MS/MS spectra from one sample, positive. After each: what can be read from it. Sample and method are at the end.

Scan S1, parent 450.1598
57.034(9.07) [C3H5O+]
69.034(6.94) [C4H5O+]
70.066(13.16)
71.050(45.17) [C4H7O+]
72.053(3.73)
75.045(3.47)
83.050(9.53) [C5H7O+]
85.029(100.00) [C4H5O2+]
86.032(6.98)
87.044(6.60) [C4H7O2+]
95.129(3.35)
97.029(13.16) [C5H5O2+]
110.071(3.48)
111.044(5.65) [C6H7O2+]
115.039(8.81) [C5H7O3+]
129.055(41.99) [C6H9O3+]
130.058(4.05)
147.065(11.97) [C6H11O4+]
155.034(6.51) [C7H7O4+]
164.092(11.93) [C6H14NO4+]
217.118(10.13)
225.075(13.48) [C11H13O5+]
Interpretation: C18H28NO12+; most likely C18H24O12 as [M+NH4]+. No structure assigned. Class: Organooxygen compounds. tR 133 s.

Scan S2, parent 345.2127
72.081(34.08) [C4H10N+]
86.097(19.09) [C5H12N+]
87.056(5.84) [C3H7N2O+]
89.060(3.27)
123.044(4.37) [C7H7O2+]
127.087(10.33) [C6H11N2O+]
141.102(19.76) [C7H13N2O+]
143.118(4.17) [C7H15N2O+]
152.070(7.06) [C8H10NO2+]
156.102(5.04) [C8H14NO2+]
169.097(14.79) [C8H13N2O2+]
185.080(19.19) [C9H13O4+]
186.123(100.00) [C8H16N3O2+]
187.127(8.66)
193.049(6.25)
201.123(27.64) [C9H17N2O3+]
214.118(21.91) [C9H16N3O3+]
229.118(3.16)
231.170(3.03)
311.160(3.89)
327.200(3.09)
Interpretation: C15H29N4O5+; most likely C15H28N4O5 as [M+H]+. No structure assigned. tR 129 s.

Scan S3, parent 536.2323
70.066(3.65)
85.029(6.40) [C4H5O2+]
86.097(3.52)
97.029(11.85) [C5H5O2+]
103.039(4.36) [C4H7O3+]
107.049(5.08) [C7H7O+]
127.039(4.43) [C6H7O3+]
135.080(4.17) [C9H11O+]
145.049(3.72)
162.022(4.26)
163.075(9.75) [C10H11O2+]
167.070(7.84) [C9H11O3+]
179.049(3.12)
185.081(10.28) [C9H13O4+]
195.101(100.00) [C11H15O3+]
196.105(10.59)
400.442(3.09)
Interpretation: C23H38NO13+; most likely C23H34O13 as [M+NH4]+. No structure assigned. tR 160 s.

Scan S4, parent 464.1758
70.066(5.28)
81.034(3.16)
85.029(59.57) [C4H5O2+]
86.032(4.09)
97.029(22.78) [C5H5O2+]
99.044(16.71) [C5H7O2+]
103.039(71.92) [C4H7O3+]
109.029(16.37) [C6H5O2+]
127.039(100.00) [C6H7O3+]
128.042(6.28)
145.049(56.15) [C6H9O4+]
146.053(4.47)
163.060(20.10) [C6H11O5+]
169.049(5.45) [C8H9O4+]
177.054(4.10) [C10H9O3+]
187.060(5.89) [C8H11O5+]
203.070(4.32) [C12H11O3+]
207.065(15.36) [C11H11O4+]
231.065(12.81) [C13H11O4+]
232.069(3.04)
247.081(4.86) [C10H15O7+]
249.075(17.94) [C13H13O5+]
271.081(4.26) [C12H15O7+]
397.146(3.73)
Interpretation: Ion formula C19H30NO12+; adduct and structure open. tR 131 s.

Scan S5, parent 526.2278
211.075(100.00) [C14H11O2+]
212.078(16.66)
225.091(12.08) [C15H13O2+]
233.096(3.10)
251.106(12.65) [C17H15O2+]
253.085(26.05) [C16H13O3+]
254.089(5.05)
257.095(5.72) [C19H13O+]
265.122(4.58) [C18H17O2+]
269.117(9.86) [C17H17O3+]
275.106(17.52) [C19H15O2+]
276.110(3.69)
293.117(20.53)
294.120(3.82)
311.127(44.75)
312.130(10.42)
347.148(7.98) [C19H23O6+]
Interpretation: C25H36NO11+; most likely C25H32O11 as [M+NH4]+. No structure assigned. Class: Diarylheptanoids. tR 139 s.

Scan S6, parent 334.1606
60.045(14.76) [C2H6NO+]
85.029(20.54) [C4H5O2+]
86.097(32.23) [C5H12N+]
87.056(4.84) [C3H7N2O+]
87.100(4.08)
88.040(3.18)
97.029(5.11) [C5H5O2+]
115.050(17.57) [C4H7N2O2+]
127.039(4.16) [C6H7O3+]
131.082(8.95) [C5H11N2O2+]
132.102(23.84) [C6H14NO2+]
137.060(100.00) [C8H9O2+]
138.063(7.98)
145.049(6.76) [C6H9O4+]
155.070(4.30) [C8H11O3+]
157.061(41.55) [C6H9N2O3+]
175.071(24.78) [C6H11N2O4+]
179.070(4.18) [C10H11O3+]
185.165(3.22)
186.168(3.26)
201.123(3.98)
203.066(30.96) [C7H11N2O5+]
247.129(4.88) [C10H19N2O5+]
Interpretation: C13H24N3O7+; most likely C13H23N3O7 as [M+H]+. No structure assigned. Class: Polypeptides. tR 44 s.

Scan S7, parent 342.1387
57.034(5.64) [C3H5O+]
67.055(4.93) [C5H7+]
69.034(27.64) [C4H5O+]
70.066(9.72)
71.050(4.28) [C4H7O+]
72.081(3.14)
75.045(6.35) [C3H7O2+]
83.050(12.19) [C5H7O+]
85.029(9.25) [C4H5O2+]
85.065(4.28) [C5H9O+]
87.044(4.68) [C4H7O2+]
95.049(17.72) [C6H7O+]
97.029(7.72) [C5H5O2+]
101.060(13.95) [C5H9O2+]
110.071(4.62)
113.060(56.15) [C6H9O2+]
114.063(4.66)
115.039(3.28)
127.039(3.51)
131.070(9.83) [C6H11O3+]
136.075(3.73)
141.054(4.58) [C7H9O3+]
147.065(4.40) [C6H11O4+]
147.076(3.19)
148.075(3.68)
149.080(5.13) [C6H13O4+]
159.065(100.00) [C7H11O4+]
160.068(6.51)
169.133(4.30)
177.076(15.32) [C7H13O5+]
210.050(3.85)
213.016(5.81)
280.118(3.56)
326.123(9.45)
Interpretation: C12H24NO10+; most likely C12H20O10 as [M+NH4]+. No structure assigned. tR 19 s.

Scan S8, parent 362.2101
56.050(4.25) [C3H6N+]
63.909(3.41)
70.066(14.54) [C4H8N+]
72.081(38.53) [C4H10N+]
73.946(3.67)
74.097(4.90) [C4H12N+]
75.055(3.79)
83.054(3.90)
86.097(100.00) [C5H12N+]
90.977(9.25)
92.109(3.96)
98.020(5.01)
120.081(5.72) [C8H10N+]
126.056(4.29) [C6H8NO2+]
146.118(10.28) [C7H16NO2+]
149.947(4.10)
150.058(11.13) [C5H12NO2S+]
152.056(8.07)
167.070(4.35) [C9H11O3+]
185.165(73.00) [C10H21N2O+]
186.168(5.55)
189.087(8.02) [C7H13N2O4+]
189.846(4.43)
193.871(4.67)
195.212(4.29)
209.952(4.30)
213.159(29.66) [C11H21N2O2+]
217.082(8.11)
249.127(8.91) [C10H21N2O3S+]
329.307(5.55)
Interpretation: C16H32N3O4S+; most likely C16H31N3O4S as [M+H]+. No structure assigned. Class: Polypeptides. tR 142 s.
Chance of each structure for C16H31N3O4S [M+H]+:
0.19 Ile-Val-Met, CCC(C)C(N)C(=O)NC(C(=O)NC(CCSC)C(=O)O)C(C)C
0.05 Leu-Val-Met, CSCCC(NC(=O)C(NC(=O)C(N)CC(C)C)C(C)C)C(=O)O
0.04 Val-Ile-Met, CCC(C)C(NC(=O)C(N)C(C)C)C(=O)NC(CCSC)C(=O)O
0.72 other

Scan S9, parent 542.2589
57.089(5.36)
69.990(7.84)
74.061(8.67)
81.051(5.79)
84.081(7.70)
86.991(5.74)
133.065(19.06) [C9H9O+]
137.060(100.00) [C8H9O2+]
138.063(8.35)
140.068(11.57)
148.046(6.46)
149.140(6.58)
151.075(6.07) [C9H11O2+]
163.075(52.59) [C10H11O2+]
164.079(7.82)
169.049(6.88) [C8H9O4+]
181.049(14.93) [C9H9O4+]
266.336(7.23)
295.133(8.41) [C19H19O3+]
312.158(6.70)
327.160(8.76)
374.036(9.72)
418.374(8.05)
447.754(6.35)
Interpretation: C26H40NO11+; most likely C26H36O11 as [M+NH4]+. No structure assigned. Class: Lignan glycosides. tR 174 s.
Chance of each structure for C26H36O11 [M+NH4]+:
0.53 Secoisolariciresinol monoglucoside, COc1cc(CC(CO)C(COC2OC(CO)C(O)C(O)C2O)Cc2ccc(O)c(OC)c2)ccc1O
0.10 COc1cc(CC(CO)C(CO)Cc2ccc(OC3OC(CO)C(O)C(O)C3O)c(OC)c2)ccc1O
0.37 other

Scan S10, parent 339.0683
90.074(3.08)
91.887(4.49)
159.005(19.75) [C7H4NaO3+]
185.042(6.43) [C6H10NaO5+]
206.092(9.88)
233.213(3.32)
321.057(100.00) [C13H14NaO8+]
322.061(12.87)
339.068(21.97) [C13H16NaO9+ precursor]
Interpretation: C13H16NaO9+; most likely C13H16O9 as [M+Na]+. No structure assigned. tR 49 s.

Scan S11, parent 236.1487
55.055(4.93) [C4H7+]
57.059(5.48)
67.055(8.90) [C5H7+]
73.065(6.48) [C4H9O+]
81.070(6.06) [C6H9+]
90.977(7.26)
91.889(7.46)
107.086(6.52) [C8H11+]
109.065(8.15) [C7H9O+]
109.102(23.85) [C8H13+]
127.075(7.82) [C7H11O2+]
133.101(6.82)
135.080(6.78) [C9H11O+]
137.096(6.19) [C9H13O+]
155.106(73.00) [C9H15O2+]
156.110(6.37)
159.065(9.21) [C7H11O4+]
173.117(100.00) [C9H17O3+]
174.120(7.52)
179.107(16.26)
201.112(9.72) [C10H17O4+]
213.923(7.46)
Interpretation: C10H22NO5+; most likely C10H18O5 as [M+NH4]+. No structure assigned. tR 170 s.
Chance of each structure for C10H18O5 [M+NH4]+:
0.32 2-Hydroxydecanedioic acid, O=C(O)CCCCCCCC(O)C(=O)O
0.68 other

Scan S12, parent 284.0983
70.066(31.59) [C4H8N+]
85.029(14.16) [C4H5O2+]
86.097(4.81)
97.029(4.39) [C5H5O2+]
116.071(16.11) [C5H10NO2+]
127.039(7.10) [C6H7O3+]
141.102(19.70) [C7H13N2O+]
145.049(8.58) [C6H9O4+]
152.056(100.00) [C5H6N5O+]
153.040(5.79) [C5H5N4O2+]
153.060(5.99)
169.097(17.07) [C8H13N2O2+]
169.133(4.90)
187.108(5.11)
196.094(3.68)
Interpretation: C10H14N5O5+; most likely C10H13N5O5 as [M+H]+. No structure assigned. Class: Purine nucleosides. tR 23 s.
Chance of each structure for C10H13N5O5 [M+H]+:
0.17 Guanosine, Nc1nc2c(ncn2C2OC(CO)C(O)C2O)c(=O)[nH]1
0.04 Crotonoside, Nc1nc(O)nc2c1ncn2C1OC(CO)C(O)C1O
0.79 other

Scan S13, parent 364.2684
55.055(29.75) [C4H7+]
67.055(100.00) [C5H7+]
69.070(28.99) [C5H9+]
71.086(44.89) [C5H11+]
79.055(39.17) [C6H7+]
81.070(86.36) [C6H9+]
83.050(64.51) [C5H7O+]
83.086(31.79) [C6H11+]
85.065(35.65) [C5H9O+]
93.070(73.04) [C7H9+]
95.086(58.90) [C7H11+]
97.102(26.31) [C7H13+]
99.081(34.96) [C6H11O+]
109.101(31.06) [C8H13+]
121.101(44.80) [C9H13+]
123.080(26.93) [C8H11O+]
125.096(35.18) [C8H13O+]
135.117(34.74) [C10H15+]
139.111(62.92) [C9H15O+]
141.091(35.71) [C8H13O2+]
149.096(31.85) [C10H13O+]
149.132(51.59) [C11H17+]
153.127(81.63) [C10H17O+]
155.106(36.05) [C9H15O2+]
157.101(25.39) [C12H13+]
159.102(39.85) [C8H15O3+]
175.111(32.69) [C12H15O+]
177.127(55.92) [C12H17O+]
193.122(32.38) [C12H17O2+]
194.115(63.04)
211.134(26.45)
258.193(25.39)
275.199(49.75)
293.210(77.83)
294.213(27.33)
346.238(88.67)
Interpretation: C18H38NO6+; most likely C18H34O6 as [M+NH4]+. No structure assigned. Class: Fatty Acyls. tR 204 s.

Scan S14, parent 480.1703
57.034(7.32) [C3H5O+]
71.050(59.52) [C4H7O+]
75.045(3.48)
83.050(8.49) [C5H7O+]
85.029(100.00) [C4H5O2+]
86.032(4.05)
111.044(3.51)
129.055(35.91) [C6H9O3+]
145.049(3.96)
147.065(10.65) [C6H11O4+]
155.034(9.29) [C7H7O4+]
225.934(3.03)
434.797(3.73)
463.142(3.44)
478.221(3.43)
Interpretation: C19H30NO13+; most likely C19H26O13 as [M+NH4]+. No structure assigned. tR 67 s.

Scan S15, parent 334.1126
70.066(4.03)
85.029(19.80) [C4H5O2+]
86.097(3.03)
97.029(6.19) [C5H5O2+]
127.039(3.99)
137.023(34.11) [C7H5O3+]
145.049(3.14)
155.034(100.00) [C7H7O4+]
156.037(6.35)
282.317(3.04)
Interpretation: C13H20NO9+; most likely C13H16O9 as [M+NH4]+. No structure assigned. tR 37 s.
Chance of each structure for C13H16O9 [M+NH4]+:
0.04 2,3-dihydroxybenzoic acid 3-O-glucoside, O=C(O)c1cccc(OC2OC(CO)C(O)C(O)C2O)c1O
0.03 2,5-dihydroxybenzoic acid 2-O-glucoside, O=C(O)c1cc(O)ccc1OC1OC(CO)C(O)C(O)C1O
0.03 gentisic acid 5-O-beta-glucoside, O=C(O)c1cc(OC2OC(CO)C(O)C(O)C2O)ccc1O
0.90 other

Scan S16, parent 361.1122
66.975(6.04)
95.049(14.11) [C6H7O+]
116.012(5.45)
123.044(15.99) [C7H7O2+]
140.047(93.70) [C7H8O3+•]
141.050(10.48)
155.070(93.90) [C8H11O3+]
156.073(7.49)
164.929(7.92)
181.049(21.59) [C9H9O4+]
199.060(100.00) [C9H11O5+]
200.063(11.70)
201.107(6.71)
217.104(8.40)
Interpretation: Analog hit: 1-O-(3,4,5-Trimethoxybenzoyl)-b-D-glucopyranoside | COc1cc(C(=O)OC2OC(CO)C(O)C(O)C2O)cc(OC)c1OC | [M+H]+ | delta -14.0157 | -CH2. Formula C15H20O10, [M+H]+. The formula is firmer than the structure. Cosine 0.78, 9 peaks. tR 61 s.

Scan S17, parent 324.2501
69.071(4.54) [C5H9+]
71.086(12.52) [C5H11+]
74.097(13.26) [C4H12N+]
80.948(11.46)
91.887(7.51)
95.086(6.46) [C7H11+]
99.044(8.88) [C5H7O2+]
107.086(5.97) [C8H11+]
109.101(6.35) [C8H13+]
111.028(5.62)
123.081(11.67) [C8H11O+]
135.080(8.11) [C9H11O+]
145.101(6.04) [C11H13+]
149.095(5.83) [C10H13O+]
154.122(36.45) [C9H16NO+]
160.137(5.53)
163.088(5.08)
163.170(6.26)
170.117(8.22) [C9H16NO2+]
179.107(8.01)
190.122(6.09)
191.106(7.57)
197.000(5.68)
208.133(11.16)
269.744(5.66)
291.195(21.67)
299.696(7.55)
306.205(8.26)
308.222(5.91)
324.250(100.00) [C17H35NNaO3+ precursor]
Interpretation: Ion formula C17H35NNaO3+; adduct and structure open. Another ion of the same compound would help confirm this. tR 258 s.

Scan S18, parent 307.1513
61.022(3.39)
66.084(3.32)
69.034(3.93) [C4H5O+]
70.907(2.94)
71.050(4.01) [C4H7O+]
81.071(4.34) [C6H9+]
95.086(4.38) [C7H11+]
99.044(5.71) [C5H7O2+]
109.065(9.81) [C7H9O+]
109.102(5.46) [C8H13+]
117.055(3.85) [C5H9O3+]
121.101(5.78) [C9H13+]
123.081(6.97) [C8H11O+]
131.834(3.32)
133.101(8.03) [C10H13+]
135.080(4.79) [C9H11O+]
145.101(3.90) [C11H13+]
149.096(4.24) [C10H13O+]
167.068(6.05) [C7H12NaO3+]
191.143(5.08) [C13H19O+]
193.123(4.55) [C12H17O2+]
207.138(4.90) [C13H19O2+]
289.141(11.11) [C15H22NaO4+]
307.151(100.00) [C15H24NaO5+ precursor]
Interpretation: C15H24NaO5+; most likely C15H24O5 as [M+Na]+. No structure assigned. Class: Prenol lipids. tR 168 s.
Chance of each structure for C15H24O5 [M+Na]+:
0.31 Dihydroartemisinin, CC1CCC2C(C)C(O)OC3OC4(C)CCC1C32OO4
0.04 CC1COC2OC3(C)CC(O)C4C(C)CCC1C24OO3
0.03 CC1CCC2C(C)C(O)OC3OC4(C)OC32C1CC4O
0.62 other

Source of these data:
Species: Homo sapiens
Mass spectrometer: Q Exactive
Study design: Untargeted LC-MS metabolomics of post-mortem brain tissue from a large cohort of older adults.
Material: brain tissue
Title: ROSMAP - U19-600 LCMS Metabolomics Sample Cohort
